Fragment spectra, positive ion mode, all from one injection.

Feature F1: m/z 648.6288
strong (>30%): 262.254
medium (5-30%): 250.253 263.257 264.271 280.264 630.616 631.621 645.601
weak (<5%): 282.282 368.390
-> C42H82NO3+; most likely C42H81NO3 as [M+H]+. No structure assigned. Eluted at 690 s.
Assigned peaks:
- m/z 250.253 C17H32N+
- m/z 262.254 C18H32N+
- m/z 264.271 C18H34N+
- m/z 280.264 C18H34NO+
- m/z 368.390 C24H50NO+
- m/z 630.616 C42H80NO2+

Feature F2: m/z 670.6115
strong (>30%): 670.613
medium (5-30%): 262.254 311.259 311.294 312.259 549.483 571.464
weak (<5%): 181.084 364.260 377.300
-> Lipid Cer 42:2;O2 (C42H81NO3, [M+Na]+); chains and positions are not fixed. Another ion of the same compound would help confirm this. Eluted at 692 s.
Assigned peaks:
- m/z 181.084 C8H14NaO3+
- m/z 262.254 C18H32N+
- m/z 311.294 C20H39O2+
- m/z 670.613 C42H81NNaO3+ (precursor)

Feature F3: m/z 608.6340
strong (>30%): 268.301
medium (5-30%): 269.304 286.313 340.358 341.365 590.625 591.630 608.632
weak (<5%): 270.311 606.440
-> C40H82NO2+; most likely C40H81NO2 as [M+H]+. No structure assigned. Eluted at 693 s.
Chance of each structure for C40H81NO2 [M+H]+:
- N-[(2S,3R)-3-hydroxyoctadecan-2-yl]docosanamide, CCCCCCCCCCCCCCCCCCCCCC(=O)NC(C)C(O)CCCCCCCCCCCCCCC (0.22)
- CCCCCCCCCCCCCCCCCCCCCC(=O)NC(CO)CCCCCCCCCCCCCCCC (in silico) (0.03)
- none of these (0.75)
Assigned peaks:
- m/z 268.301 C18H38N+
- m/z 286.313 C18H40NO+
- m/z 340.358 C22H46NO+
- m/z 590.625 C40H80NO+
- m/z 608.632 C40H82NO2+ (precursor)

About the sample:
Organism: Homo sapiens
Mass spectrometer: maXis
Sample metadata: time: time point 9; extract: methanol; material: saliva
Data set: SEED - Saliva Metabolomics
Repository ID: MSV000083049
